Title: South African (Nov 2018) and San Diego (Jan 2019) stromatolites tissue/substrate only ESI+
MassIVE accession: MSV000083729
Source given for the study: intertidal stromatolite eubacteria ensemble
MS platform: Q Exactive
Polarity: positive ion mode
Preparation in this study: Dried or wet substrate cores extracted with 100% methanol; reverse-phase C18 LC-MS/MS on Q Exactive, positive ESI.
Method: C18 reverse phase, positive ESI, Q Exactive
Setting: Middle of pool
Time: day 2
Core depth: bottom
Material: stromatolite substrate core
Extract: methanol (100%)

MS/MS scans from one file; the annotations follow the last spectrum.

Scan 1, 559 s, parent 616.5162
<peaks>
	294.2433 (1000) "C18H32NO2+"
	580.4941 (699) "C35H66NO5+ (2 H2O lost)"
	224.2373 (664) "C15H30N+"
	312.2533 (655) "C18H34NO3+"
	598.5047 (426) "C35H68NO6+ (H2O lost)"
	276.2329 (346) "C18H30NO+"
	562.4801 (270)
	248.2370 (200) "C17H30N+"
	95.0858 (163) "C7H11+"
	84.0446 (152) "C4H6NO+"
	100.0393 (148) "C4H6NO2+"
	130.0498 (133) "C5H8NO3+"
	81.0701 (125) "C6H9+"
	128.0712 (116) "C6H10NO2+"
	492.4769 (116) "C32H62NO2+"
	330.2650 (100) "C18H36NO4+"
	286.2737 (99) "C17H36NO2+"
	109.1014 (93) "C8H13+"
</peaks>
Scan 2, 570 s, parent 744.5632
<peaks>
	550.5194 (1000) "C35H68NO3+"
	306.3153 (235) "C21H40N+"
	324.3266 (234) "C21H42NO+"
	568.5292 (189) "C35H70NO4+"
	532.5104 (106) "C35H66NO2+"
	244.2272 (97) "C14H30NO2+"
	95.0857 (95) "C7H11+"
	83.0858 (75) "C6H11+"
	109.1011 (60) "C8H13+"
	81.0701 (49) "C6H9+"
	184.0734 (44)
	259.9767 (30)
	93.0979 (28)
	135.1176 (26)
</peaks>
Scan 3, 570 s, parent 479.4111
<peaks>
	461.3994 (1000) "C30H53O3+ (H2O lost)"
	139.0391 (251) "C7H7O3+"
	223.1338 (225) "C13H19O3+"
	251.1649 (219) "C15H23O3+"
	237.1485 (210) "C14H21O3+"
	279.1961 (201) "C17H27O3+"
	265.1807 (193) "C16H25O3+"
	293.2121 (164) "C18H29O3+"
	209.1181 (140) "C12H17O3+"
	307.2279 (139) "C19H31O3+"
	321.2434 (124) "C20H33O3+"
	127.0385 (118) "C6H7O3+"
	349.2757 (103)
	107.0855 (100) "C8H11+"
	405.3349 (84) "C26H45O3+ (C4H10O lost)"
	391.3225 (79) "C25H43O3+ (C5H12O lost)"
	135.1174 (79) "C10H15+"
	451.3129 (76)
</peaks>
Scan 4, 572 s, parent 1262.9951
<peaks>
	473.4362 (1000) "C32H57O2+"
	137.0599 (643) "C8H9O2+"
	539.4453 (287)
	497.4348 (247) "C34H57O2+"
	161.0601 (235) "C10H9O2+"
	569.4591 (216)
	233.0802 (158) "C13H13O4+"
	491.4456 (138) "C32H59O3+"
	203.0708 (76) "C12H11O3+"
	551.4454 (75)
	175.0753 (64) "C11H11O2+"
	495.4198 (56) "C34H55O2+"
	151.0756 (49) "C9H11O2+"
	1170.7744 (35)
	921.9698 (34)
	239.0637 (31)
	100.0909 (29)
</peaks>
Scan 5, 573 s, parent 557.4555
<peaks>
	539.4459 (1000) "C36H59O3+ (H2O lost)"
	203.0704 (920) "C12H11O3+"
	175.0755 (400) "C11H11O2+"
	135.0806 (178) "C9H11O+"
	511.4510 (131) "C35H59O2+ (CH2O2 lost)"
	161.0602 (93) "C10H9O2+"
	521.4344 (87) "C36H57O2+ (2 H2O lost)"
	163.0759 (81) "C10H11O2+"
	83.0857 (74) "C6H11+"
	177.0918 (70) "C11H13O2+"
	147.0807 (66) "C10H11O+"
	236.2377 (59)
	175.1118 (55) "C12H15O+"
	406.2591 (55)
	200.2020 (54)
	467.4297 (52)
	252.9075 (51)
	123.1169 (47) "C9H15+"
</peaks>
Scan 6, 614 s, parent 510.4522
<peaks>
	197.1173 (1000) "C11H17O3+"
	109.1013 (630) "C8H13+"
	127.1119 (571) "C8H15O+"
	173.1175 (158) "C9H17O3+"
	155.1070 (140) "C9H15O2+"
	215.1278 (77) "C11H19O4+"
	179.1068 (74) "C11H15O2+"
	97.1014 (63) "C7H13+"
	111.1171 (44) "C8H15+"
	83.0858 (38)
	85.1015 (30)
	469.3282 (28)
	161.0964 (26)
	137.0960 (26)
	125.1329 (14)
	408.9905 (11)
</peaks>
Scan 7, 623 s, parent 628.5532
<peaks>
	310.2742 (1000) "C19H36NO2+"
	592.5306 (463) "C37H70NO4+ (2 H2O lost)"
	292.2638 (416) "C19H34NO+"
	610.5402 (270) "C37H72NO5+ (H2O lost)"
	110.0600 (159) "C6H8NO+"
	114.0551 (135) "C5H8NO2+"
	84.0445 (125) "C4H6NO+"
	102.0549 (88) "C4H8NO2+"
	98.0602 (85) "C5H8NO+"
	112.0757 (80) "C6H10NO+"
	132.0658 (74) "C5H10NO3+"
	300.2900 (68) "C18H38NO2+"
	109.1013 (63) "C8H13+"
	97.1010 (59) "C7H13+"
	107.0856 (57) "C8H11+"
	328.2842 (56) "C19H38NO3+"
	93.0698 (53) "C7H9+"
	81.0702 (53) "C6H9+"
</peaks>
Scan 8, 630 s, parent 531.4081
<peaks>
	105.0006 (1000) "C3H5O2S+"
	85.1014 (150) "C6H13+"
	191.1043 (100)
	345.2095 (86) "C18H33O4S+"
	97.1013 (78) "C7H13+"
	123.0110 (61) "C3H7O3S+"
	77.0059 (57) "C2H5OS+"
	111.1169 (47) "C8H15+"
	83.0856 (29)
	273.1902 (27)
	291.1987 (26)
	253.1051 (22)
	531.4078 (20) "C30H59O5S+ precursor"
	101.0709 (13)
	89.0058 (11)
</peaks>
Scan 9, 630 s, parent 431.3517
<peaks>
	167.0704 (1000) "C9H11O3+"
	431.3507 (427) "C28H47O3+ precursor"
	151.0754 (249) "C9H11O2+"
	207.1018 (140) "C12H15O3+"
	165.0914 (140) "C10H13O2+"
	193.0860 (122) "C11H13O3+"
	85.1014 (92) "C6H13+"
	203.1067 (83) "C13H15O2+"
	217.1228 (83) "C14H17O2+"
	165.0544 (80) "C9H9O3+"
	221.1158 (76)
	177.0913 (73) "C11H13O2+"
	189.0905 (71) "C12H13O2+"
	95.0858 (68) "C7H11+"
	181.0856 (59) "C10H13O3+"
	179.1076 (51) "C11H15O2+"
	235.1332 (47) "C14H19O3+"
	413.3430 (45) "C28H45O2+ (H2O lost)"
</peaks>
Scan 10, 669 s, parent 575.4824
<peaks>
	151.1118 (1000) "C10H15O+"
	109.1013 (667) "C8H13+"
	123.1169 (639) "C9H15+"
	107.0855 (385) "C8H11+"
	109.0649 (301) "C7H9O+"
	81.0700 (260) "C6H9+"
	95.0855 (78) "C7H11+"
	123.0806 (75) "C8H11O+"
	135.1171 (72) "C10H15+"
	95.0493 (69) "C6H7O+"
	133.1012 (65) "C10H13+"
	105.0704 (60) "C8H9+"
	93.0702 (47) "C7H9+"
	81.9710 (39)
	147.0808 (38)
	292.7428 (37)
	179.0158 (35)
	79.0542 (35)
</peaks>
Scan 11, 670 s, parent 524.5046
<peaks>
	250.2530 (1000) "C17H32N+"
	264.2690 (570) "C18H34N+"
	208.2060 (527) "C14H26N+"
	268.2639 (116) "C17H34NO+"
	506.4924 (114) "C33H64NO2+ (H2O lost)"
	238.2533 (104) "C16H32N+"
	82.0654 (102) "C5H8N+"
	222.2220 (102) "C15H28N+"
	196.2064 (74) "C13H26N+"
	226.2168 (64) "C14H28NO+"
	282.2796 (60) "C18H36NO+"
	236.2378 (56) "C16H30N+"
	95.0856 (52) "C7H11+"
	81.0701 (42) "C6H9+"
	194.1904 (40) "C13H24N+"
	461.8972 (39)
	488.4885 (38)
	501.2993 (38)
</peaks>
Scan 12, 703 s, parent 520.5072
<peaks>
	264.2689 (1000) "C18H34N+"
	208.2063 (211) "C14H26N+"
	282.2800 (128) "C18H36NO+"
	252.2693 (102) "C17H34N+"
	264.2431 (81)
	82.0654 (54) "C5H8N+"
	337.3007 (50)
</peaks>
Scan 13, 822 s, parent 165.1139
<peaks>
	148.0869 (1000) "C8H10N3+ (NH3 lost)"
	165.1137 (962) "C8H13N4+ precursor"
	107.0604 (564) "C6H7N2+ (C2H6N2 lost)"
	83.0606 (528) "C4H7N2+ (C4H6N2 lost)"
	124.0870 (434) "C6H10N3+ (C2H3N lost)"
	123.0916 (90) "C7H11N2+ (CH2N2 lost)"
	125.0709 (25)
	147.0916 (23)
	109.0759 (10)
</peaks>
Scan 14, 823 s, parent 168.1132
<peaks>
	109.0762 (1000) "C6H9N2+ (C2H5NO lost)"
	168.1131 (399) "C8H14N3O+ precursor"
	86.0602 (108) "C4H8NO+ (C4H6N2 lost)"
	151.0867 (102) "C8H11N2O+ (NH3 lost)"
	126.1027 (92) "C6H12N3+ (C2H2O lost)"
	127.0870 (81) "C6H11N2O+ (C2H3N lost)"
	110.0602 (76) "C6H8NO+ (C2H6N2 lost)"
	150.1027 (59) "C8H12N3+ (H2O lost)"
	97.0762 (57) "C5H9N2+ (C3H5NO lost)"
	83.0605 (28)
	123.0919 (28)
	85.0761 (23)
	109.1013 (19)
	126.1280 (18)
	126.0774 (15)
	125.0824 (14)
	125.0709 (13)
	127.0611 (13)
</peaks>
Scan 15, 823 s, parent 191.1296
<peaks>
	191.1296 (1000) "C10H15N4+ precursor"
	133.0762 (128) "C8H9N2+ (C2H6N2 lost)"
	150.1027 (110) "C8H12N3+ (C2H3N lost)"
	148.0869 (92) "C8H10N3+ (C2H5N lost)"
	174.1021 (66) "C10H12N3+ (NH3 lost)"
	149.0821 (42) "C7H9N4+ (C3H6 lost)"
	107.0603 (38) "C6H7N2+ (C4H8N2 lost)"
	150.0780 (38)
	150.0652 (29)
	123.9723 (29)
	109.0761 (26) "C6H9N2+ (C4H6N2 lost)"
	151.1106 (21) "C8H13N3+•"
	176.1061 (20)
	163.0980 (19) "C8H11N4+ (C2H4 lost)"
	121.9570 (17)
	174.0652 (17)
	149.1077 (16) "C9H13N2+ (CH2N2 lost)"
	174.0778 (15)
</peaks>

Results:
1 (616.5162): C35H70NO7+; most likely C35H69NO7 as [M+H]+. No structure assigned.
2 (744.5632): C41H78NO10+; most likely C41H77NO10 as [M+H]+. No structure assigned. Likely class: Sphingolipids.
Ranked candidates for C41H77NO10 [M+H]+: CCCCCCCCCCCCC(O)C(=O)NC(COC1OC(C(=O)O)C(O)C(O)C1O)C(O)CCCCCCCCCC1CC1CCCCCC: 0.50; none of these: 0.50
3 (479.4111): The ion is C30H55O4+.
4 (1262.9951): The ion is C74H136NO14+. Another ion of the same compound would help confirm this.
5 (557.4555): The ion is C36H61O4+.
6 (510.4522): Formula only (level 4): ion C31H60NO4+; adduct uncertain.
7 (628.5532): The ion is C37H74NO6+.
8 (531.4081): C30H59O5S+; most likely C30H58O5S as [M+H]+. No structure assigned. Likely class: Carboxylic acids and derivatives.
Ranked candidates for C30H58O5S [M+H]+: Didodecyl 3,3'-sulphinylbispropionate, CCCCCCCCCCCCOC(=O)CC[S+]([O-])CCC(=O)OCCCCCCCCCCCC: 0.44; CCCCCCCCCCCCOC(=O)CCSCCC(=O)OCCCCCCC(O)CCCCC: 0.04; CCCCCCCCCCCCOC(=O)CCSCC(O)C(=O)OCCCCCCCCCCCC: 0.03; CCCCCCCCCCCCOC(=O)CCSCCC(=O)OCCCCCCCCCCCCO (in silico): 0.03; none of these: 0.46
9 (431.3517): The ion is C28H47O3+.
10 (575.4824): Precursor ion composition C40H63O2+; no structure assigned.
11 (524.5046): [M+H]+ of Cer 33:1;O2, C33H65NO3 (rule-based lipid annotation).
12 (520.5072): Fragments are those of a ceramide. Mass fits Cer 18:1;O2/16:0, C34H67NO3, as [M+H-H2O]+.
13 (165.1139): The ion is C8H13N4+.
14 (168.1132): C8H14N3O+; most likely C8H13N3O as [M+H]+. No structure assigned.
15 (191.1296): The ion is C10H15N4+.
